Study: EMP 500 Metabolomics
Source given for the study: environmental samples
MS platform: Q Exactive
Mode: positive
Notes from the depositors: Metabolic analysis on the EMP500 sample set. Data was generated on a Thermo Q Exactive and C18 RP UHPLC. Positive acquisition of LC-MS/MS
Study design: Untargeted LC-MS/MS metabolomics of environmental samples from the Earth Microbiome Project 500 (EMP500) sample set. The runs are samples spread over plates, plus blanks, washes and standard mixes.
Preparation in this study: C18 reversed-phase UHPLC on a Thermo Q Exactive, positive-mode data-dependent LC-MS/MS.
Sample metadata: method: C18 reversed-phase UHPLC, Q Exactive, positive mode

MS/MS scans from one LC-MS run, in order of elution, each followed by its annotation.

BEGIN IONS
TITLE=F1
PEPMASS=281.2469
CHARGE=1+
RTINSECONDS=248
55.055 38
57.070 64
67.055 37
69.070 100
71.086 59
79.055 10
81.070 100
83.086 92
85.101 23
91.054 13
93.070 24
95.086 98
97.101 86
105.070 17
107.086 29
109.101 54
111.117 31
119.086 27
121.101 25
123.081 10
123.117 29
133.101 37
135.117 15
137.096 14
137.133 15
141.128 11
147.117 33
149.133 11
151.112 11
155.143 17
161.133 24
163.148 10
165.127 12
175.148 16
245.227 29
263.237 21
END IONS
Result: Ion formula C18H33O2+; adduct and structure open. Class: Fatty Acyls.
Peaks:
55.055 C4H7+
57.070 C4H9+
67.055 C5H7+
69.070 C5H9+
71.086 C5H11+
79.055 C6H7+
81.070 C6H9+
83.086 C6H11+ (loss of C12H22O2)
85.101 C6H13+ (loss of C12H20O2)
91.054 C7H7+ (loss of C11H26O2)
93.070 C7H9+ (loss of C11H24O2)
95.086 C7H11+ (loss of C11H22O2)
97.101 C7H13+ (loss of C11H20O2)
105.070 C8H9+ (loss of C10H24O2)
107.086 C8H11+ (loss of C10H22O2)
109.101 C8H13+ (loss of C10H20O2)
111.117 C8H15+ (loss of C10H18O2)
119.086 C9H11+ (loss of C9H22O2)
121.101 C9H13+ (loss of C9H20O2)
123.081 C8H11O+ (loss of C10H22O)
123.117 C9H15+ (loss of C9H18O2)
133.101 C10H13+ (loss of C8H20O2)
135.117 C10H15+ (loss of C8H18O2)
137.096 C9H13O+ (loss of C9H20O)
137.133 C10H17+ (loss of C8H16O2)
141.128 C9H17O+ (loss of C9H16O)
147.117 C11H15+ (loss of C7H18O2)
149.133 C11H17+ (loss of C7H16O2)
151.112 C10H15O+ (loss of C8H18O)
155.143 C10H19O+ (loss of C8H14O)
163.148 C12H19+ (loss of C6H14O2)
165.127 C11H17O+ (loss of C7H16O)
245.227 C18H29+ (loss of 2 H2O)
263.237 C18H31O+ (loss of H2O)

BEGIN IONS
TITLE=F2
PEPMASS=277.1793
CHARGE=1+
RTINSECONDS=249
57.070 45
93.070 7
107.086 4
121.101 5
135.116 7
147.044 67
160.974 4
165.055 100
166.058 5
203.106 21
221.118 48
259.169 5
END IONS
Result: Ion formula C17H25O3+; adduct and structure open. Class: Cinnamic acids and derivatives.
Peaks:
57.070 C4H9+
93.070 C7H9+ (loss of C10H16O3)
107.086 C8H11+ (loss of C9H14O3)
121.101 C9H13+ (loss of C8H12O3)
135.116 C10H15+ (loss of C7H10O3)
147.044 C9H7O2+ (loss of C8H18O)
165.055 C9H9O3+ (loss of C8H16)
203.106 C13H15O2+ (loss of C4H10O)
221.118 C13H17O3+ (loss of C4H8)
259.169 C17H23O2+ (loss of H2O)

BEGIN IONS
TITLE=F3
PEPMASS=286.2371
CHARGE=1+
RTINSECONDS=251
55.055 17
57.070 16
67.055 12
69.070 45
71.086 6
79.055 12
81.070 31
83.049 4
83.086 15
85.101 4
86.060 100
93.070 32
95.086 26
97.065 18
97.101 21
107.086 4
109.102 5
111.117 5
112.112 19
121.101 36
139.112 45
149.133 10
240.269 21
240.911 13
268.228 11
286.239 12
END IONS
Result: Ion formula C16H32NO3+; adduct and structure open.
Peaks:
55.055 C4H7+
57.070 C4H9+
67.055 C5H7+
69.070 C5H9+
71.086 C5H11+
79.055 C6H7+
81.070 C6H9+
83.049 C5H7O+
83.086 C6H11+
85.101 C6H13+
93.070 C7H9+ (loss of C9H23NO3)
95.086 C7H11+ (loss of C9H21NO3)
97.065 C6H9O+ (loss of C10H23NO2)
97.101 C7H13+ (loss of C9H19NO3)
107.086 C8H11+ (loss of C8H21NO3)
109.102 C8H13+ (loss of C8H19NO3)
111.117 C8H15+ (loss of C8H17NO3)
121.101 C9H13+ (loss of C7H19NO3)
139.112 C9H15O+ (loss of C7H17NO2)
149.133 C11H17+ (loss of C5H15NO3)
268.228 C16H30NO2+ (loss of H2O)
286.239 precursor

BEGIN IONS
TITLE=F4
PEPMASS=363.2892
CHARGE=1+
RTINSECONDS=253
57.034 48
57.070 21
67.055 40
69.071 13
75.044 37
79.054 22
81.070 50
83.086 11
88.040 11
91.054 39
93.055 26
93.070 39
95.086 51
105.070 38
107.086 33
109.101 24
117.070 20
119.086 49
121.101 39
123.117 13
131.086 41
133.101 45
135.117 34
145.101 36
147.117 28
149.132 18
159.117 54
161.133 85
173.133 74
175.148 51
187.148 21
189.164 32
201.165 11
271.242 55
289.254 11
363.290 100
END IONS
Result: Precursor ion composition C23H39O3+; no structure assigned.
Peaks:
57.034 C3H5O+
57.070 C4H9+
67.055 C5H7+
69.071 C5H9+
75.044 C3H7O2+
79.054 C6H7+
81.070 C6H9+
83.086 C6H11+
91.054 C7H7+
93.055 C3H9O3+
93.070 C7H9+
95.086 C7H11+
105.070 C8H9+
107.086 C8H11+
109.101 C8H13+
117.070 C9H9+
119.086 C9H11+
121.101 C9H13+
123.117 C9H15+
131.086 C10H11+
133.101 C10H13+
135.117 C10H15+
145.101 C11H13+
147.117 C11H15+
149.132 C11H17+
159.117 C12H15+
161.133 C12H17+
173.133 C13H17+ (loss of C10H22O3)
175.148 C13H19+ (loss of C10H20O3)
187.148 C14H19+ (loss of C9H20O3)
189.164 C14H21+ (loss of C9H18O3)
271.242 C20H31+ (loss of C3H8O3)
289.254 C20H33O+ (loss of C3H6O2)
363.290 precursor

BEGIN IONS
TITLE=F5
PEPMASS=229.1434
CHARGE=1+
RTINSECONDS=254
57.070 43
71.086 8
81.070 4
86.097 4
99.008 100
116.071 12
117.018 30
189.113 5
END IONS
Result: Likely formula C12H20O4 ([M+H]+, ion C12H21O4+). Class: Fatty Acyls.
Peaks:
57.070 C4H9+ (loss of C8H12O4)
71.086 C5H11+ (loss of C7H10O4)
81.070 C6H9+ (loss of C6H12O4)
99.008 C4H3O3+ (loss of C8H18O)
117.018 C4H5O4+ (loss of C8H16)
189.113 C9H17O4+ (loss of C3H4)
Chance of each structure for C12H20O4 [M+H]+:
bis(2-methylpropyl) (E)-but-2-enedioate, CC(C)COC(=O)C=CC(=O)OCC(C)C: 30%
Dibutyl maleate, CCCCOC(=O)C=CC(=O)OCCCC: 29%
bis(2-methylpropyl) 2-methylidenepropanedioate, C=C(C(=O)OCC(C)C)C(=O)OCC(C)C: 5%
something else: 36%

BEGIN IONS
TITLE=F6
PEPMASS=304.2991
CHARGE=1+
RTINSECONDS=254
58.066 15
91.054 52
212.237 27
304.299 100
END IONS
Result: [M]+ of C21H38N: Benzododecinium, CCCCCCCCCCCC[N+](C)(C)Cc1ccccc1, or an isomer much like it.
Peaks:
58.066 C3H8N+
91.054 C7H7+
212.237 C14H30N+ (loss of C7H8)
304.299 precursor
Chance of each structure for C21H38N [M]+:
Benzododecinium, CCCCCCCCCCCC[N+](C)(C)Cc1ccccc1: 97%
something else: 3%

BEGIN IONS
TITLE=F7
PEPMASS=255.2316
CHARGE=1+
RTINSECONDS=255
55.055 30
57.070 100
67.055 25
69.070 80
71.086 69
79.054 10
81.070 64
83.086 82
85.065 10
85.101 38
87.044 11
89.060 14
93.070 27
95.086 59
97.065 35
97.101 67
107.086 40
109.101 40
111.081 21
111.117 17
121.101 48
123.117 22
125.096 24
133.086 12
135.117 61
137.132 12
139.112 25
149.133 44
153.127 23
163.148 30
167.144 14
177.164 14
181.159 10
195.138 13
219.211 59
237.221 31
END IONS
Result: Ion formula C16H31O2+; adduct and structure open.
Peaks:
55.055 C4H7+
57.070 C4H9+ (loss of C12H22O2)
67.055 C5H7+ (loss of C11H24O2)
69.070 C5H9+ (loss of C11H22O2)
71.086 C5H11+ (loss of C11H20O2)
79.054 C6H7+ (loss of C10H24O2)
81.070 C6H9+ (loss of C10H22O2)
83.086 C6H11+ (loss of C10H20O2)
85.065 C5H9O+ (loss of C11H22O)
85.101 C6H13+ (loss of C10H18O2)
87.044 C4H7O2+ (loss of C12H24)
93.070 C7H9+ (loss of C9H22O2)
95.086 C7H11+ (loss of C9H20O2)
97.065 C6H9O+ (loss of C10H22O)
97.101 C7H13+ (loss of C9H18O2)
107.086 C8H11+ (loss of C8H20O2)
109.101 C8H13+ (loss of C8H18O2)
111.081 C7H11O+ (loss of C9H20O)
111.117 C8H15+ (loss of C8H16O2)
121.101 C9H13+ (loss of C7H18O2)
123.117 C9H15+ (loss of C7H16O2)
125.096 C8H13O+ (loss of C8H18O)
135.117 C10H15+ (loss of C6H16O2)
137.132 C10H17+ (loss of C6H14O2)
139.112 C9H15O+ (loss of C7H16O)
153.127 C10H17O+ (loss of C6H14O)
167.144 C11H19O+ (loss of C5H12O)
177.164 C13H21+ (loss of C3H10O2)
181.159 C12H21O+ (loss of C4H10O)
219.211 C16H27+ (loss of 2 H2O)
237.221 C16H29O+ (loss of H2O)

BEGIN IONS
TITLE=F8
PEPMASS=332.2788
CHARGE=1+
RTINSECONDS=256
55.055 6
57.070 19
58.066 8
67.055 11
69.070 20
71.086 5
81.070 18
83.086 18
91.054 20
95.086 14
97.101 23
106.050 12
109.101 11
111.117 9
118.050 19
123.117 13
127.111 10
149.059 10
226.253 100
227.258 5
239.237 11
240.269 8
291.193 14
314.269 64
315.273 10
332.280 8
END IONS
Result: Tentative composition C18H38NO4+.
Peaks:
55.055 C4H7+
57.070 C4H9+
58.066 C3H8N+
67.055 C5H7+
69.070 C5H9+
71.086 C5H11+
81.070 C6H9+
83.086 C6H11+
91.054 C7H7+
95.086 C7H11+
97.101 C7H13+
106.050 C3H8NO3+
109.101 C8H13+
111.117 C8H15+
118.050 C4H8NO3+
123.117 C9H15+
127.111 C8H15O+
226.253 C15H32N+ (loss of C3H6O4)
239.237 C16H31O+ (loss of C2H7NO3)
240.269 C16H34N+ (loss of C2H4O4)
314.269 C18H36NO3+ (loss of H2O)
332.280 precursor

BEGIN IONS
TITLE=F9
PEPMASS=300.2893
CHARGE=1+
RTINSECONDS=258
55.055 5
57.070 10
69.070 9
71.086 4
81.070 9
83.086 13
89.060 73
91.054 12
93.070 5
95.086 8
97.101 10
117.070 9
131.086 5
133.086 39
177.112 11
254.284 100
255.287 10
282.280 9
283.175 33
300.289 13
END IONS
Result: Likely formula C18H37NO2 ([M+H]+, ion C18H38NO2+).
Peaks:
55.055 C4H7+
57.070 C4H9+
69.070 C5H9+
71.086 C5H11+
81.070 C6H9+
83.086 C6H11+
91.054 C7H7+
93.070 C7H9+
95.086 C7H11+
97.101 C7H13+
254.284 C17H36N+ (loss of CH2O2)
282.280 C18H36NO+ (loss of H2O)
300.289 precursor
Chance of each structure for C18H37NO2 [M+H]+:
2-aminooctadecanoic acid, CCCCCCCCCCCCCCCCC(N)C(=O)O: 40%
2-amino-16-methylheptadecanoic acid, CC(C)CCCCCCCCCCCCCC(N)C(=O)O: 7%
something else: 53%

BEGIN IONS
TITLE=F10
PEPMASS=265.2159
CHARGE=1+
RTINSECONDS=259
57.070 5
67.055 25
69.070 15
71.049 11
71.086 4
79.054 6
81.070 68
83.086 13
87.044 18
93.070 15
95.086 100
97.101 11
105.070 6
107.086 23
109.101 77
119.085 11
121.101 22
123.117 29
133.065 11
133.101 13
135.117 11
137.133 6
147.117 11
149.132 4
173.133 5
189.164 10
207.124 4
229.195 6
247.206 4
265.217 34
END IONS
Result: Ion formula C17H29O2+; adduct and structure open.
Peaks:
57.070 C4H9+
67.055 C5H7+ (loss of C12H22O2)
69.070 C5H9+ (loss of C12H20O2)
71.049 C4H7O+ (loss of C13H22O)
71.086 C5H11+ (loss of C12H18O2)
79.054 C6H7+ (loss of C11H22O2)
81.070 C6H9+ (loss of C11H20O2)
83.086 C6H11+ (loss of C11H18O2)
87.044 C4H7O2+ (loss of C13H22)
93.070 C7H9+ (loss of C10H20O2)
95.086 C7H11+ (loss of C10H18O2)
97.101 C7H13+ (loss of C10H16O2)
105.070 C8H9+ (loss of C9H20O2)
107.086 C8H11+ (loss of C9H18O2)
109.101 C8H13+ (loss of C9H16O2)
119.085 C9H11+ (loss of C8H18O2)
121.101 C9H13+ (loss of C8H16O2)
123.117 C9H15+ (loss of C8H14O2)
133.065 C9H9O+ (loss of C8H20O)
133.101 C10H13+ (loss of C7H16O2)
135.117 C10H15+ (loss of C7H14O2)
137.133 C10H17+ (loss of C7H12O2)
147.117 C11H15+ (loss of C6H14O2)
149.132 C11H17+ (loss of C6H12O2)
189.164 C14H21+ (loss of C3H8O2)
229.195 C17H25+ (loss of 2 H2O)
247.206 C17H27O+ (loss of H2O)
265.217 precursor

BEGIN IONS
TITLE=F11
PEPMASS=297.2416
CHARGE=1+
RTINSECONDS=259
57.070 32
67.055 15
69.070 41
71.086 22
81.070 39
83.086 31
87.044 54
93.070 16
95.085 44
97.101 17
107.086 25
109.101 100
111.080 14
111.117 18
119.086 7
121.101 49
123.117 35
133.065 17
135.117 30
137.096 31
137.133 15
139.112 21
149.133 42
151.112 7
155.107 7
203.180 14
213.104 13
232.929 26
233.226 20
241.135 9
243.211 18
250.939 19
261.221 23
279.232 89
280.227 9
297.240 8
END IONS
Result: Tentative composition C18H33O3+.
Peaks:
57.070 C4H9+
67.055 C5H7+
69.070 C5H9+
71.086 C5H11+
81.070 C6H9+
83.086 C6H11+
87.044 C4H7O2+
93.070 C7H9+
95.085 C7H11+
97.101 C7H13+
107.086 C8H11+ (loss of C10H22O3)
109.101 C8H13+ (loss of C10H20O3)
111.080 C7H11O+ (loss of C11H22O2)
111.117 C8H15+ (loss of C10H18O3)
119.086 C9H11+ (loss of C9H22O3)
121.101 C9H13+ (loss of C9H20O3)
123.117 C9H15+ (loss of C9H18O3)
133.065 C9H9O+ (loss of C9H24O2)
135.117 C10H15+ (loss of C8H18O3)
137.096 C9H13O+ (loss of C9H20O2)
137.133 C10H17+ (loss of C8H16O3)
139.112 C9H15O+ (loss of C9H18O2)
149.133 C11H17+ (loss of C7H16O3)
151.112 C10H15O+ (loss of C8H18O2)
155.107 C9H15O2+ (loss of C9H18O)
203.180 C15H23+ (loss of C3H10O3)
233.226 C17H29+ (loss of CH2O2 + H2O)
243.211 C18H27+ (loss of 3 H2O)
261.221 C18H29O+ (loss of 2 H2O)
279.232 C18H31O2+ (loss of H2O)
297.240 precursor

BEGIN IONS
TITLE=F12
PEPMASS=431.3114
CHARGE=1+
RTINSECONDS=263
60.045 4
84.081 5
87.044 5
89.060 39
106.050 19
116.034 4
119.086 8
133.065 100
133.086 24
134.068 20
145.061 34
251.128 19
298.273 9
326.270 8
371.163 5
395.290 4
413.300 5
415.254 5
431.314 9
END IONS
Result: Likely formula C22H42N2O6 ([M+H]+, ion C22H43N2O6+).
Peaks:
60.045 C2H6NO+
84.081 C5H10N+
87.044 C4H7O2+
106.050 C3H8NO3+
116.034 C4H6NO3+
119.086 C9H11+
133.065 C9H9O+
145.061 C5H9N2O3+
298.273 C18H36NO2+ (loss of C4H7NO4)
326.270 C19H36NO3+ (loss of C3H7NO3)
395.290 C22H39N2O4+ (loss of 2 H2O)
413.300 C22H41N2O5+ (loss of H2O)
431.314 precursor
Chance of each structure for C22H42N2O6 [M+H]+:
N-3-hydroxy-13-methyl-hexadecanoyl glycyl-serine, CC(C)CCCCCCCCCCCC(O)CC(=O)NCC(=O)NC(CO)C(=O)O: 18%
CCCCCCCCCCCCCCC(O)CC(=O)NCC(=O)NC(CO)C(=O)O (in silico): 6%
something else: 76%

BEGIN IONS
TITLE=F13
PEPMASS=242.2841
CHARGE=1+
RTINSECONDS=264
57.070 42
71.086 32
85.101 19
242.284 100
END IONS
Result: Ion formula C16H36N+; adduct and structure open. Class: Organonitrogen compounds.
Peaks:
57.070 C4H9+ (loss of C12H27N)
71.086 C5H11+ (loss of C11H25N)
85.101 C6H13+ (loss of C10H23N)
242.284 precursor

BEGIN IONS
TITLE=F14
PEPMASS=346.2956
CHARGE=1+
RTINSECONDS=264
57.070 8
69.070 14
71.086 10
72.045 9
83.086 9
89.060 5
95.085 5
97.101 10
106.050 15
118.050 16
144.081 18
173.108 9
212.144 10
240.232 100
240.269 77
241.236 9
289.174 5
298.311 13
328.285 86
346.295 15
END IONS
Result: Likely formula C19H39NO4 ([M+H]+, ion C19H40NO4+).
Peaks:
57.070 C4H9+
69.070 C5H9+
71.086 C5H11+
72.045 C3H6NO+
83.086 C6H11+
95.085 C7H11+
97.101 C7H13+
106.050 C3H8NO3+
118.050 C4H8NO3+
240.232 C15H30NO+ (loss of C4H10O3)
240.269 C16H34N+ (loss of C3H6O4)
328.285 C19H38NO3+ (loss of H2O)
346.295 precursor

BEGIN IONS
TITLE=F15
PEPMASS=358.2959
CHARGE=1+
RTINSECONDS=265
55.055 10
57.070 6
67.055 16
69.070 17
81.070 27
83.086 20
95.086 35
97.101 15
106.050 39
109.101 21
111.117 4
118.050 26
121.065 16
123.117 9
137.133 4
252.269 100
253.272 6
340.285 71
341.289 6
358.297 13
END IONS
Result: Ion formula C20H40NO4+; adduct and structure open.
Peaks:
55.055 C4H7+
57.070 C4H9+
67.055 C5H7+
69.070 C5H9+
81.070 C6H9+
83.086 C6H11+
95.086 C7H11+
97.101 C7H13+
106.050 C3H8NO3+
109.101 C8H13+
111.117 C8H15+
118.050 C4H8NO3+
121.065 C8H9O+
123.117 C9H15+
137.133 C10H17+
252.269 C17H34N+ (loss of C3H6O4)
340.285 C20H38NO3+ (loss of H2O)
358.297 precursor

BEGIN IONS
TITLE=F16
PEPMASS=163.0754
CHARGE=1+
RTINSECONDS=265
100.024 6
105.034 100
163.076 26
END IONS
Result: Ion formula C10H11O2+; adduct and structure open.
Peaks:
105.034 C7H5O+ (loss of C3H6O)
163.076 precursor
Chance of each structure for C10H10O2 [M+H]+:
Benzoylacetone, CC(=O)CC(=O)c1ccccc1: 41%
Allyl benzoate, C=CCOC(=O)c1ccccc1: 10%
something else: 49%

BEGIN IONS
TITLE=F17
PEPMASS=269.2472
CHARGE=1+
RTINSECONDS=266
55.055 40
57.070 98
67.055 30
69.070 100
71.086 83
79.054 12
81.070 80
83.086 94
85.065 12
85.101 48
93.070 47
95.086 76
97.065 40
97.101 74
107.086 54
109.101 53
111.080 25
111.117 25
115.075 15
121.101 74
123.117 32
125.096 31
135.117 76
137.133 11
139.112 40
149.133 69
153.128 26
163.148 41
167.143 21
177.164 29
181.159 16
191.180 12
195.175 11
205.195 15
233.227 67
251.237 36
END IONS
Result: Ion formula C17H33O2+; adduct and structure open.
Peaks:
55.055 C4H7+
57.070 C4H9+
67.055 C5H7+
69.070 C5H9+
71.086 C5H11+ (loss of C12H22O2)
79.054 C6H7+ (loss of C11H26O2)
81.070 C6H9+ (loss of C11H24O2)
83.086 C6H11+ (loss of C11H22O2)
85.065 C5H9O+ (loss of C12H24O)
85.101 C6H13+ (loss of C11H20O2)
93.070 C7H9+ (loss of C10H24O2)
95.086 C7H11+ (loss of C10H22O2)
97.065 C6H9O+ (loss of C11H24O)
97.101 C7H13+ (loss of C10H20O2)
107.086 C8H11+ (loss of C9H22O2)
109.101 C8H13+ (loss of C9H20O2)
111.080 C7H11O+ (loss of C10H22O)
111.117 C8H15+ (loss of C9H18O2)
115.075 C6H11O2+ (loss of C11H22)
121.101 C9H13+ (loss of C8H20O2)
123.117 C9H15+ (loss of C8H18O2)
125.096 C8H13O+ (loss of C9H20O)
135.117 C10H15+ (loss of C7H18O2)
137.133 C10H17+ (loss of C7H16O2)
139.112 C9H15O+ (loss of C8H18O)
153.128 C10H17O+ (loss of C7H16O)
167.143 C11H19O+ (loss of C6H14O)
181.159 C12H21O+ (loss of C5H12O)
191.180 C14H23+ (loss of C3H10O2)
195.175 C13H23O+ (loss of C4H10O)
205.195 C15H25+ (loss of C2H8O2)
233.227 C17H29+ (loss of 2 H2O)
251.237 C17H31O+ (loss of H2O)
Chance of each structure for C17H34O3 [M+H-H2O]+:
methyl 7-hydroxyhexadecanoate, CCCCCCCCCC(O)CCCCCC(=O)OC: 7%
methyl 10-hydroxyhexadecanoate, CCCCCCC(O)CCCCCCCCC(=O)OC: 7%
methyl 8-hydroxyhexadecanoate, CCCCCCCCC(O)CCCCCCC(=O)OC: 6%
methyl 6-hydroxyhexadecanoate, CCCCCCCCCCC(O)CCCCC(=O)OC: 5%
methyl 9-hydroxyhexadecanoate, CCCCCCCC(O)CCCCCCCC(=O)OC: 3%
something else: 72%

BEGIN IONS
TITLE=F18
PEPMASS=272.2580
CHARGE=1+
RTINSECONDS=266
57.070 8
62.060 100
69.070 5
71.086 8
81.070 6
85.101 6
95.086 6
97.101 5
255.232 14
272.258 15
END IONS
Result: NAE 14:0, C16H33NO2, [M+H]+; N-acylethanolamine by its class-specific fragments. The spectrum gives chain length, not branching or attachment site.
Peaks:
57.070 C4H9+
62.060 C2H8NO+
69.070 C5H9+
71.086 C5H11+
81.070 C6H9+ (loss of C10H25NO2)
85.101 C6H13+ (loss of C10H21NO2)
95.086 C7H11+ (loss of C9H23NO2)
97.101 C7H13+ (loss of C9H21NO2)
255.232 C16H31O2+ (loss of NH3)
272.258 precursor
